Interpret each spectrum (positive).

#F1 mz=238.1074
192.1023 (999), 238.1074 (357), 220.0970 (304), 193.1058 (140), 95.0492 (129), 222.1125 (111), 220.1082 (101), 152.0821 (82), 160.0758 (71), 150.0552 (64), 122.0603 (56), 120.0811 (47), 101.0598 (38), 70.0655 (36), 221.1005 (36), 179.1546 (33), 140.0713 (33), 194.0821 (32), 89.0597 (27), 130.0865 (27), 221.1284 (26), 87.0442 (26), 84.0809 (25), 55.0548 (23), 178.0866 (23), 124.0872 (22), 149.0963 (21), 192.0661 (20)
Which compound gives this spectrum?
C12H16NO4+; most likely C12H15NO4 as [M+H]+. No structure assigned. Likely class: Carboxylic acids and derivatives. (p = 0.93). Retention 0.7 min.
Fragment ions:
  95.0492 = C6H7O+
  120.0811 = C8H10N+
  122.0603 = C7H8NO+
  150.0552 = C8H8NO2+ (C4H8O2 lost)
  160.0758 = C10H10NO+ (C2H6O3 lost)
  192.1023 = C11H14NO2+ (CH2O2 lost)
  220.0970 = C12H14NO3+ (H2O lost)
  238.1074 = precursor

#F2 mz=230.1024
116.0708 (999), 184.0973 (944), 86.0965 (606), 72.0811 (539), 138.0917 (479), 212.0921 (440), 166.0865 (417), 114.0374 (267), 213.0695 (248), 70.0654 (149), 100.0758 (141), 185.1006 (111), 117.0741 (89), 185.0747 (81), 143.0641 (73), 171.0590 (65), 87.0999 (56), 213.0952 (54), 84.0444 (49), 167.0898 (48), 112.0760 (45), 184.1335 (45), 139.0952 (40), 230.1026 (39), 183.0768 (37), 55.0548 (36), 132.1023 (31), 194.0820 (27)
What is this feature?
Ion formula C10H16NO5+; adduct and structure open. Likely class: Carboxylic acids and derivatives. (p = 1.00). Retention 1.0 min.
Fragment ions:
  70.0654 = C4H8N+
  72.0811 = C4H10N+
  84.0444 = C4H6NO+
  86.0965 = C5H12N+
  100.0758 = C5H10NO+
  112.0760 = C6H10NO+
  116.0708 = C5H10NO2+
  138.0917 = C8H12NO+ (C2H4O4 lost)
  166.0865 = C9H12NO2+ (CH2O2 + H2O lost)
  184.0973 = C9H14NO3+ (CH2O2 lost)
  212.0921 = C10H14NO4+ (H2O lost)
  230.1026 = precursor

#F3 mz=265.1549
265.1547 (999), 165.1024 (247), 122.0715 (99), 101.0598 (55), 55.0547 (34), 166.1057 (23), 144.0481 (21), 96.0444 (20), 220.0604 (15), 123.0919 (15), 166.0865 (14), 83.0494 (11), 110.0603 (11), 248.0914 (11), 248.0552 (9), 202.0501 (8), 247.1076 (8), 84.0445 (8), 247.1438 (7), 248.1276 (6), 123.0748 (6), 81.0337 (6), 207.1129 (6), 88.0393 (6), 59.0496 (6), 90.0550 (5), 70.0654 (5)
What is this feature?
Ion formula C14H21N2O3+; adduct and structure open. (p = 0.99). Retention 0.7 min.
Fragment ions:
  55.0547 = C4H7+
  83.0494 = C5H7O+
  96.0444 = C5H6NO+
  101.0598 = C5H9O2+
  110.0603 = C6H8NO+
  123.0919 = C7H11N2+
  165.1024 = C9H13N2O+
  166.0865 = C9H12NO2+ (C5H9NO lost)
  265.1547 = precursor

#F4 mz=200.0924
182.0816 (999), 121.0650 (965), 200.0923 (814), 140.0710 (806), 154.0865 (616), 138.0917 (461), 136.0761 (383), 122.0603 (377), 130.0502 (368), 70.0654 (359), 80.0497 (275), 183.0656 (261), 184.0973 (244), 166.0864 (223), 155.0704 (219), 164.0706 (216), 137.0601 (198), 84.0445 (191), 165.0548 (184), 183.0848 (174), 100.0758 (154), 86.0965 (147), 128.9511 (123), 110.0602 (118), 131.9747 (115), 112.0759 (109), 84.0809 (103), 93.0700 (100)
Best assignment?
Ion formula C9H14NO4+; adduct and structure open. (p = 0.92). Retention 0.5 min.
Fragment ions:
  70.0654 = C4H8N+
  80.0497 = C5H6N+
  84.0445 = C4H6NO+
  84.0809 = C5H10N+
  86.0965 = C5H12N+
  93.0700 = C7H9+
  100.0758 = C5H10NO+
  110.0602 = C6H8NO+ (C3H6O3 lost)
  112.0759 = C6H10NO+ (C3H4O3 lost)
  121.0650 = C8H9O+ (CH5NO3 lost)
  122.0603 = C7H8NO+ (C2H6O3 lost)
  130.0502 = C5H8NO3+ (C4H6O lost)
  136.0761 = C8H10NO+ (CH2O2 + H2O lost)
  137.0601 = C8H9O2+ (CH5NO2 lost)
  138.0917 = C8H12NO+ (CH2O3 lost)
  140.0710 = C7H10NO2+ (C2H4O2 lost)
  154.0865 = C8H12NO2+ (CH2O2 lost)
  155.0704 = C8H11O3+ (CH3NO lost)
  164.0706 = C9H10NO2+ (2 H2O lost)
  165.0548 = C9H9O3+ (H2O + NH3 lost)
  182.0816 = C9H12NO3+ (H2O lost)
  183.0656 = C9H11O4+ (NH3 lost)
  200.0923 = precursor

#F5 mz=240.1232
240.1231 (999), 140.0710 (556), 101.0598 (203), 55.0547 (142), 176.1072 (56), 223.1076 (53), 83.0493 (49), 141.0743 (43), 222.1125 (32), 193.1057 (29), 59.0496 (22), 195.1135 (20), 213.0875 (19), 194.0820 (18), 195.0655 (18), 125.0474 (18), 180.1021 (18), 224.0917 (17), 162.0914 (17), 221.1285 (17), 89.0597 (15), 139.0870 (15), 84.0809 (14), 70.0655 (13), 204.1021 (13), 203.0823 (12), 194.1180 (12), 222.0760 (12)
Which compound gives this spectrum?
Ion formula C12H18NO4+; adduct and structure open. (p = 0.93). Retention 1.1 min.
Fragment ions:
  55.0547 = C4H7+
  83.0493 = C5H7O+
  101.0598 = C5H9O2+
  140.0710 = C7H10NO2+
  176.1072 = C11H14NO+ (CH2O2 + H2O lost)
  222.1125 = C12H16NO3+ (H2O lost)
  240.1231 = precursor

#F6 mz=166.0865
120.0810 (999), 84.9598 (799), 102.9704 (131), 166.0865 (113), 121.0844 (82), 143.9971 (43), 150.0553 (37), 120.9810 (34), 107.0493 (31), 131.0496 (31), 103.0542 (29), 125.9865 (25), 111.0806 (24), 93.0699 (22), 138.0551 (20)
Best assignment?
C9H12NO2+; most likely C9H11NO2 as [M+H]+. No structure assigned. (p = 0.97). Retention 0.7 min.
Ranked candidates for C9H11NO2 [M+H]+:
  Phenylalanine, NC(Cc1ccccc1)C(=O)O (0.41)
  not listed (0.59)
Fragment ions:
  120.0810 = C8H10N+ (CH2O2 lost)
  166.0865 = precursor

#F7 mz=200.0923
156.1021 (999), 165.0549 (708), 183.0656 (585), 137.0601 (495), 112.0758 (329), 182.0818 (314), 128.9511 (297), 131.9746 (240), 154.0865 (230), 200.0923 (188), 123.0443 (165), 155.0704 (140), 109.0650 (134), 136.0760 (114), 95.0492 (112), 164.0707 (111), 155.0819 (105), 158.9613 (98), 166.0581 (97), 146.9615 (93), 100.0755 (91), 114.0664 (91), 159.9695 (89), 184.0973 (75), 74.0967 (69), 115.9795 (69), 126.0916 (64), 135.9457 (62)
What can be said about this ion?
Ion formula C9H14NO4+; adduct and structure open. (p = 0.95). Retention 0.9 min.
Fragment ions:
  95.0492 = C6H7O+
  100.0755 = C5H10NO+
  109.0650 = C7H9O+ (C2H5NO3 lost)
  112.0758 = C6H10NO+ (C3H4O3 lost)
  123.0443 = C7H7O2+ (C2H7NO2 lost)
  126.0916 = C7H12NO+ (C2H2O3 lost)
  136.0760 = C8H10NO+ (CH2O2 + H2O lost)
  137.0601 = C8H9O2+ (CH5NO2 lost)
  154.0865 = C8H12NO2+ (CH2O2 lost)
  155.0704 = C8H11O3+ (CH3NO lost)
  156.1021 = C8H14NO2+ (CO2 lost)
  164.0707 = C9H10NO2+ (2 H2O lost)
  165.0549 = C9H9O3+ (H2O + NH3 lost)
  182.0818 = C9H12NO3+ (H2O lost)
  183.0656 = C9H11O4+ (NH3 lost)
  200.0923 = precursor

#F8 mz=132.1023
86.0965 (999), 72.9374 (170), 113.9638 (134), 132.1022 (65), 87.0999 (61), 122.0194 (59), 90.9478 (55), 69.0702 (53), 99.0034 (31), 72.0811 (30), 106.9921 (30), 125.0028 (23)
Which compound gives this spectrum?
C6H14NO2+; most likely C6H13NO2 as [M+H]+. No structure assigned. Likely class: Carboxylic acids and derivatives. (p = 0.99). Retention 1.2 min.
Ranked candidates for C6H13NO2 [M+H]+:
  Leucine, CC(C)CC(N)C(=O)O (0.29)
  Isoleucine, CCC(C)C(N)C(=O)O (0.12)
  Norleucine, CCCCC(N)C(=O)O (0.05)
  not listed (0.54)
Fragment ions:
  69.0702 = C5H9+ (CH5NO2 lost)
  86.0965 = C5H12N+ (CH2O2 lost)
  132.1022 = precursor

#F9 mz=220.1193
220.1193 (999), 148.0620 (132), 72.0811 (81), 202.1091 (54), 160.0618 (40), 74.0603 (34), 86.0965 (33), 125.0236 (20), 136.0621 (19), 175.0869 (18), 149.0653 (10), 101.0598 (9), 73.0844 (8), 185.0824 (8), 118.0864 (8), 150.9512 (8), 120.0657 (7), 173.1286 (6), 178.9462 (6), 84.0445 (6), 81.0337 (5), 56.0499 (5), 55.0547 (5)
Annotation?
Ion formula C10H14N5O+; adduct and structure open. Likely class: Imidazopyrimidines. (p = 0.98). Retention 0.3 min.
Fragment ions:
  72.0811 = C4H10N+
  74.0603 = C3H8NO+
  84.0445 = C4H6NO+
  136.0621 = C5H6N5+ (C5H8O lost)
  148.0620 = C6H6N5+ (C4H8O lost)
  160.0618 = C7H6N5+ (C3H8O lost)
  185.0824 = C10H9N4+ (H2O + NH3 lost)
  202.1091 = C10H12N5+ (H2O lost)
  220.1193 = precursor

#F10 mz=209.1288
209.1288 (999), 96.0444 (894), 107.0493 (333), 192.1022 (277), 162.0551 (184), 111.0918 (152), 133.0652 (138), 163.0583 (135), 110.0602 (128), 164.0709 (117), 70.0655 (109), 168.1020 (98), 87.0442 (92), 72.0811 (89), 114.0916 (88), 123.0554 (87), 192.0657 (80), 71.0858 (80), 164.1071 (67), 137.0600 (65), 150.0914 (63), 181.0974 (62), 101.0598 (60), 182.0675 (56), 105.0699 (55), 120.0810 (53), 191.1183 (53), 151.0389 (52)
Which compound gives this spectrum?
Ion formula C11H17N2O2+; adduct and structure open. (p = 0.93). Retention 1.0 min.
Fragment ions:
  70.0655 = C4H8N+
  71.0858 = C5H11+
  72.0811 = C4H10N+
  87.0442 = C4H7O2+
  96.0444 = C5H6NO+
  101.0598 = C5H9O2+
  105.0699 = C8H9+
  107.0493 = C7H7O+
  110.0602 = C6H8NO+ (C5H9NO lost)
  111.0918 = C6H11N2+ (C5H6O2 lost)
  114.0916 = C6H12NO+ (C5H5NO lost)
  120.0810 = C8H10N+ (C3H7NO2 lost)
  123.0554 = C6H7N2O+ (C5H10O lost)
  133.0652 = C9H9O+ (C2H8N2O lost)
  137.0600 = C8H9O2+ (C3H8N2 lost)
  150.0914 = C9H12NO+ (C2H5NO lost)
  164.0709 = C9H10NO2+ (C2H7N lost)
  164.1071 = C10H14NO+ (CH3NO lost)
  168.1020 = C9H14NO2+ (C2H3N lost)
  181.0974 = C9H13N2O2+ (C2H4 lost)
  191.1183 = C11H15N2O+ (H2O lost)
  192.1022 = C11H14NO2+ (NH3 lost)
  209.1288 = precursor

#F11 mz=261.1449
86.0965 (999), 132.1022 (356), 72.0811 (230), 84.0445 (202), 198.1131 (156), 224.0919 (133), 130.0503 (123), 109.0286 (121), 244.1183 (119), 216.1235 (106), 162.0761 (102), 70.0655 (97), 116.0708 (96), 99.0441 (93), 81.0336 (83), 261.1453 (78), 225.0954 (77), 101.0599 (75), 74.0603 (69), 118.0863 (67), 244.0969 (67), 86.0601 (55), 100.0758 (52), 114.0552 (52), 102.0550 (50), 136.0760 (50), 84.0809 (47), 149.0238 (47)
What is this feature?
C11H21N2O5+; most likely C11H20N2O5 as [M+H]+. No structure assigned. Likely class: Carboxylic acids and derivatives. (p = 0.95). Retention 1.0 min.
Ranked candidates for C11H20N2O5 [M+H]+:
  gamma-Glutamylleucine, CC(C)CC(NC(=O)CCC(N)C(=O)O)C(=O)O (0.22)
  gamma-Glu-Ile, CCC(C)C(NC(=O)CCC(N)C(=O)O)C(=O)O (0.19)
  not listed (0.59)
Fragment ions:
  70.0655 = C4H8N+
  72.0811 = C4H10N+
  74.0603 = C3H8NO+
  81.0336 = C5H5O+
  84.0445 = C4H6NO+
  84.0809 = C5H10N+
  86.0601 = C4H8NO+
  86.0965 = C5H12N+
  99.0441 = C5H7O2+
  100.0758 = C5H10NO+
  101.0599 = C5H9O2+
  102.0550 = C4H8NO2+
  109.0286 = C6H5O2+
  114.0552 = C5H8NO2+
  116.0708 = C5H10NO2+
  118.0863 = C5H12NO2+
  130.0503 = C5H8NO3+
  132.1022 = C6H14NO2+
  136.0760 = C8H10NO+
  162.0761 = C6H12NO4+ (C5H9NO lost)
  198.1131 = C10H16NO3+ (CH5NO2 lost)
  216.1235 = C10H18NO4+ (CH3NO lost)
  244.1183 = C11H18NO5+ (NH3 lost)
  261.1453 = precursor

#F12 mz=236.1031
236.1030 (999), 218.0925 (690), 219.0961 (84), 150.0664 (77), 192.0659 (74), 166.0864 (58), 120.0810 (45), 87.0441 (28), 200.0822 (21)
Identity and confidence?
C11H14N3O3+; most likely C11H13N3O3 as [M+H]+. No structure assigned. Likely class: Carboxylic acids and derivatives. (p = 0.98). Retention 1.0 min.
Ranked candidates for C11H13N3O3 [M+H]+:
  4-[(2-oxo-1,3-dihydrobenzimidazol-5-yl)amino]butanoic acid, O=C(O)CCCNc1ccc2[nH]c(=O)[nH]c2c1 (0.49)
  not listed (0.51)
Fragment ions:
  87.0441 = C4H7O2+
  120.0810 = C8H10N+
  150.0664 = C7H8N3O+ (C4H6O2 lost)
  166.0864 = C9H12NO2+ (C2H2N2O lost)
  192.0659 = C10H10NO3+ (CH4N2 lost)
  218.0925 = C11H12N3O2+ (H2O lost)
  236.1030 = precursor

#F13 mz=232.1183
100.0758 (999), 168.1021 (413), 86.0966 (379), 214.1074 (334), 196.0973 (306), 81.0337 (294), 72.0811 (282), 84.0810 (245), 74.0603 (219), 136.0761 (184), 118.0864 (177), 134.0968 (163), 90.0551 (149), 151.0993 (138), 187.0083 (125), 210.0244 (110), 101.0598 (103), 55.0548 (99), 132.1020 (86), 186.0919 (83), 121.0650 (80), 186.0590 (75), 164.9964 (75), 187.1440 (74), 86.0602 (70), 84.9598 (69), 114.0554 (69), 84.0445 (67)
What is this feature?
C10H18NO5+; most likely C10H17NO5 as [M+H]+. No structure assigned. (p = 0.91). Retention 1.3 min.
Ranked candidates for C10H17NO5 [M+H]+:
  CC(CC(=O)O)C(=O)NC(C(=O)O)C(C)C (in silico) (0.13)
  CC(CC(=O)NC(C(=O)O)C(C)C)C(=O)O (in silico) (0.05)
  not listed (0.82)
Fragment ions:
  55.0548 = C4H7+
  72.0811 = C4H10N+
  74.0603 = C3H8NO+
  81.0337 = C5H5O+
  84.0445 = C4H6NO+
  84.0810 = C5H10N+
  86.0602 = C4H8NO+
  86.0966 = C5H12N+
  90.0551 = C3H8NO2+
  100.0758 = C5H10NO+
  101.0598 = C5H9O2+
  114.0554 = C5H8NO2+
  118.0864 = C5H12NO2+
  121.0650 = C8H9O+
  132.1020 = C6H14NO2+
  134.0968 = C9H12N+ (CH6O5 lost)
  136.0761 = C8H10NO+ (C2H8O4 lost)
  151.0993 = C9H13NO+•
  168.1021 = C9H14NO2+ (CH2O2 + H2O lost)
  196.0973 = C10H14NO3+ (2 H2O lost)
  214.1074 = C10H16NO4+ (H2O lost)

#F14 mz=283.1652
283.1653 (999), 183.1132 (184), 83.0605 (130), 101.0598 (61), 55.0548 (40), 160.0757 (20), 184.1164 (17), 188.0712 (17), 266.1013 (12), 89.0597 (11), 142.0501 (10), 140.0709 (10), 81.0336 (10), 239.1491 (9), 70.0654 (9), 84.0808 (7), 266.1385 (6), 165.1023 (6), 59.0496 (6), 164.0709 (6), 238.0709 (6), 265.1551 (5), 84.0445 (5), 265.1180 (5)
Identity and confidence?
Tentative composition C14H23N2O4+. (p = 0.62). Retention 1.0 min.
Ranked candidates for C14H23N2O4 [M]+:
  Cc1n(CCCCC(=O)O)cc[n+]1CCCCC(=O)O (in silico) (0.16)
  not listed (0.84)
Fragment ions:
  55.0548 = C4H7+
  70.0654 = C4H8N+
  81.0336 = C5H5O+
  83.0605 = C4H7N2+
  101.0598 = C5H9O2+
  140.0709 = C7H10NO2+
  142.0501 = C6H8NO3+
  183.1132 = C9H15N2O2+
  188.0712 = C11H10NO2+ (C3H13NO2 lost)
  283.1653 = precursor

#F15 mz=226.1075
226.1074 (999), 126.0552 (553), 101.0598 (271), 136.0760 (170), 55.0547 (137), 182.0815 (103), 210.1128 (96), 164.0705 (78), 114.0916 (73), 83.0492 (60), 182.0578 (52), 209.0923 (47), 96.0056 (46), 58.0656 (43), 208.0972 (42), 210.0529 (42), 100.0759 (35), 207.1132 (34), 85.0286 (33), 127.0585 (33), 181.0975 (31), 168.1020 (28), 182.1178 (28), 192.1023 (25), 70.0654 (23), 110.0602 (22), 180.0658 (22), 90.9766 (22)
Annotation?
C11H16NO4+; most likely C11H15NO4 as [M+H]+. No structure assigned. (p = 0.81). Retention 1.0 min.
Ranked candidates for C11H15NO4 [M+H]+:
  5-(3-hydroxy-2-methyl-4-oxo-1-pyridinyl)pentanoic acid, Cc1c(O)c(=O)ccn1CCCCC(=O)O (0.11)
  not listed (0.89)
Fragment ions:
  55.0547 = C4H7+
  58.0656 = C3H8N+
  70.0654 = C4H8N+
  83.0492 = C5H7O+
  85.0286 = C4H5O2+
  100.0759 = C5H10NO+
  101.0598 = C5H9O2+
  114.0916 = C6H12NO+
  126.0552 = C6H8NO2+
  136.0760 = C8H10NO+ (C3H6O3 lost)
  164.0705 = C9H10NO2+ (C2H6O2 lost)
  168.1020 = C9H14NO2+ (C2H2O2 lost)
  182.0815 = C9H12NO3+ (C2H4O lost)
  182.1178 = C10H16NO2+ (CO2 lost)
  208.0972 = C11H14NO3+ (H2O lost)
  226.1074 = precursor

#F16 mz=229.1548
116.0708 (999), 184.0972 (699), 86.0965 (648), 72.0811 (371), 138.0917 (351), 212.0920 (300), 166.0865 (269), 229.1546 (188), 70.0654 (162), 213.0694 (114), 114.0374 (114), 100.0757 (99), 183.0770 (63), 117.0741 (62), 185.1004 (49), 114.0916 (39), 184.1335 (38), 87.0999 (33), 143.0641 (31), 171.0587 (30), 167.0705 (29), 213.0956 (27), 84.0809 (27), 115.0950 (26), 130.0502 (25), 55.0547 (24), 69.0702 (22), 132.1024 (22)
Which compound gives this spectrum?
C11H21N2O3+; most likely C11H20N2O3 as [M+H]+. No structure assigned. Likely class: Carboxylic acids and derivatives. (p = 0.98). Retention 1.0 min.
Ranked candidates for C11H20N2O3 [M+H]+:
  H-Ile-Pro-OH, CCC(C)C(N)C(=O)N1CCCC1C(=O)O (0.09)
  Leucylproline, CC(C)CC(N)C(=O)N1CCCC1C(=O)O (0.07)
  1-[(2S)-2-aminohexanoyl]pyrrolidine-2-carboxylic acid, CCCCC(N)C(=O)N1CCCC1C(=O)O (0.04)
  not listed (0.80)
Fragment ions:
  70.0654 = C4H8N+
  72.0811 = C4H10N+
  86.0965 = C5H12N+
  100.0757 = C5H10NO+
  116.0708 = C5H10NO2+
  138.0917 = C8H12NO+ (C3H9NO2 lost)
  166.0865 = C9H12NO2+ (C2H9NO lost)
  184.0972 = C9H14NO3+ (C2H7N lost)
  229.1546 = precursor

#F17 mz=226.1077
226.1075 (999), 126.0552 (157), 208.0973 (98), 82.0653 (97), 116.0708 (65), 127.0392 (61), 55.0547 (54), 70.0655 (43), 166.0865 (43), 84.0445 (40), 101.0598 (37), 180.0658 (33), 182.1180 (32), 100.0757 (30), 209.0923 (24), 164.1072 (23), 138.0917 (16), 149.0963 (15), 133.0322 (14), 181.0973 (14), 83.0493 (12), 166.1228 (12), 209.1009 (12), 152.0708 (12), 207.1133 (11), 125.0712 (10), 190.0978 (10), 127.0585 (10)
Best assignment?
C11H16NO4+; most likely C11H15NO4 as [M+H]+. No structure assigned. (p = 0.75). Retention 0.6 min.
Fragment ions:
  55.0547 = C4H7+
  70.0655 = C4H8N+
  82.0653 = C5H8N+
  83.0493 = C5H7O+
  84.0445 = C4H6NO+
  100.0757 = C5H10NO+
  101.0598 = C5H9O2+
  116.0708 = C5H10NO2+
  126.0552 = C6H8NO2+
  127.0392 = C6H7O3+ (C5H9NO lost)
  138.0917 = C8H12NO+ (C3H4O3 lost)
  149.0963 = C10H13O+ (CH3NO3 lost)
  152.0708 = C8H10NO2+ (C3H6O2 lost)
  164.1072 = C10H14NO+ (CH2O3 lost)
  166.0865 = C9H12NO2+ (C2H4O2 lost)
  180.0658 = C9H10NO3+ (C2H6O lost)
  182.1180 = C10H16NO2+ (CO2 lost)
  208.0973 = C11H14NO3+ (H2O lost)
  226.1075 = precursor

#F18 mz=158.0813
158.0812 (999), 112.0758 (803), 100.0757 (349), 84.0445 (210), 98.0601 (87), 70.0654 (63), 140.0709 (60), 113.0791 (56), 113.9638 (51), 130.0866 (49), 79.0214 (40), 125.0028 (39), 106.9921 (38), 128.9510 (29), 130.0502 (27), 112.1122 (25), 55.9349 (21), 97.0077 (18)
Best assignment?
C7H12NO3+; most likely C7H11NO3 as [M+H]+. No structure assigned. (p = 0.86). Retention 0.5 min.
Ranked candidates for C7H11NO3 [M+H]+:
  1-ethyl-5-oxopyrrolidine-2-carboxylic acid, CCN1C(=O)CCC1C(=O)O (0.16)
  N-acetylproline, CC(=O)N1CCCC1C(=O)O (0.03)
  not listed (0.81)
Fragment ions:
  70.0654 = C4H8N+ (C3H4O3 lost)
  84.0445 = C4H6NO+ (C3H6O2 lost)
  98.0601 = C5H8NO+ (C2H4O2 lost)
  100.0757 = C5H10NO+ (C2H2O2 lost)
  112.0758 = C6H10NO+ (CH2O2 lost)
  130.0866 = C6H12NO2+ (CO lost)
  140.0709 = C7H10NO2+ (H2O lost)
  158.0812 = precursor

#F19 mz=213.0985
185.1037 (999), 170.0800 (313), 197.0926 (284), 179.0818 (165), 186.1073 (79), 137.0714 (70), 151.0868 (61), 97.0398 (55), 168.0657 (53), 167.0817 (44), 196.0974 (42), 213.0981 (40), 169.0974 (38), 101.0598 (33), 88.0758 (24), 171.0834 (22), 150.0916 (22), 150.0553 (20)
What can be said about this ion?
C8H13N4O3+; most likely C8H12N4O3 as [M+H]+. No structure assigned. (p = 0.92). Retention 0.7 min.
Ranked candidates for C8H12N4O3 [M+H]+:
  CN(C=O)c1c(N)n(C)c(=O)n(C)c1=O (0.48)
  not listed (0.52)
Fragment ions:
  97.0398 = C4H5N2O+
  137.0714 = C7H9N2O+ (CH4N2O2 lost)
  170.0800 = C6H10N4O2+•
  185.1037 = C7H13N4O2+ (CO lost)
  213.0981 = precursor

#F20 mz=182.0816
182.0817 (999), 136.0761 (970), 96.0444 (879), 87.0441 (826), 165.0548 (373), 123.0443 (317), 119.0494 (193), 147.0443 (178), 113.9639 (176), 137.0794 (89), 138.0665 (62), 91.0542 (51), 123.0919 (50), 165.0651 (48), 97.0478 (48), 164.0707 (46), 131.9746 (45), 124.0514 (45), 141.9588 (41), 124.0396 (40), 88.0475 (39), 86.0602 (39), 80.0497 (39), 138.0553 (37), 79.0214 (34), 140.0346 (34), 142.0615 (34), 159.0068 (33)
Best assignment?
Ion formula C9H12NO3+; adduct and structure open. (p = 1.00). Retention 0.3 min.
Fragment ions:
  86.0602 = C4H8NO+ (C5H4O2 lost)
  87.0441 = C4H7O2+ (C5H5NO lost)
  91.0542 = C7H7+ (C2H5NO3 lost)
  96.0444 = C5H6NO+ (C4H6O2 lost)
  119.0494 = C8H7O+ (CH5NO2 lost)
  123.0443 = C7H7O2+ (C2H5NO lost)
  124.0396 = C6H6NO2+ (C3H6O lost)
  136.0761 = C8H10NO+ (CH2O2 lost)
  147.0443 = C9H7O2+ (H2O + NH3 lost)
  164.0707 = C9H10NO2+ (H2O lost)
  165.0548 = C9H9O3+ (NH3 lost)
  182.0817 = precursor

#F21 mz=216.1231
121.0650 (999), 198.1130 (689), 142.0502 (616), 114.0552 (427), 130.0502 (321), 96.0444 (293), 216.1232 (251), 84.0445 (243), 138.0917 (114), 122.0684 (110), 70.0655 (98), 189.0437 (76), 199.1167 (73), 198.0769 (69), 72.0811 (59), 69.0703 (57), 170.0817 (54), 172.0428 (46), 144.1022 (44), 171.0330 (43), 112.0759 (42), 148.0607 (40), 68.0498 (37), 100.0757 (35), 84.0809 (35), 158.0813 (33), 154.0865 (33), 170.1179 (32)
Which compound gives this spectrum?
C10H18NO4+; most likely C10H17NO4 as [M+H]+. No structure assigned. (p = 0.98). Retention 0.9 min.
Ranked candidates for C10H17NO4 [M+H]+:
  CC(C)(O)CCN1C(=O)CCC1C(=O)O (0.42)
  not listed (0.58)
Fragment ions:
  69.0703 = C5H9+
  70.0655 = C4H8N+
  72.0811 = C4H10N+
  84.0445 = C4H6NO+
  96.0444 = C5H6NO+
  112.0759 = C6H10NO+
  114.0552 = C5H8NO2+
  121.0650 = C8H9O+ (C2H9NO3 lost)
  130.0502 = C5H8NO3+ (C5H10O lost)
  138.0917 = C8H12NO+ (C2H6O3 lost)
  142.0502 = C6H8NO3+ (C4H10O lost)
  144.1022 = C7H14NO2+ (C3H4O2 lost)
  170.0817 = C8H12NO3+ (C2H6O lost)
  198.1130 = C10H16NO3+ (H2O lost)
  216.1232 = precursor

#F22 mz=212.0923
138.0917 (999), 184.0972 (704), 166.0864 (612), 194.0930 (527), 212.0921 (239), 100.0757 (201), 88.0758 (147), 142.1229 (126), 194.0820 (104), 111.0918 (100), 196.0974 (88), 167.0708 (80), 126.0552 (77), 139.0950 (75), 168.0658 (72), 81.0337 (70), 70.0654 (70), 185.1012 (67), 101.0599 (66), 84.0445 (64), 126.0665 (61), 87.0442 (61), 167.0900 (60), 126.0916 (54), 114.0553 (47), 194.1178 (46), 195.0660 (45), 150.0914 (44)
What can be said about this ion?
Ion formula C10H14NO4+; adduct and structure open. Likely class: Carboxylic acids and derivatives. (p = 1.00). Retention 1.0 min.
Ranked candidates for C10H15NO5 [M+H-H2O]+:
  2-(2-oxopiperidin-1-yl)pentanedioic acid, O=C(O)CCC(C(=O)O)N1CCCCC1=O (0.12)
  O=C(O)CCCCN1C(=O)CCC1C(=O)O (in silico) (0.05)
  not listed (0.83)
Fragment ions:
  70.0654 = C4H8N+
  81.0337 = C5H5O+
  84.0445 = C4H6NO+
  87.0442 = C4H7O2+
  88.0758 = C4H10NO+
  100.0757 = C5H10NO+
  101.0599 = C5H9O2+
  114.0553 = C5H8NO2+ (C5H6O2 lost)
  126.0552 = C6H8NO2+ (C4H6O2 lost)
  126.0916 = C7H12NO+ (C3H2O3 lost)
  138.0917 = C8H12NO+ (C2H2O3 lost)
  150.0914 = C9H12NO+ (CH2O3 lost)
  166.0864 = C9H12NO2+ (CH2O2 lost)
  167.0708 = C9H11O3+ (CH3NO lost)
  168.0658 = C8H10NO3+ (C2H4O lost)
  184.0972 = C9H14NO3+ (CO lost)
  194.0820 = C10H12NO3+ (H2O lost)
  195.0660 = C10H11O4+ (NH3 lost)
  212.0921 = precursor
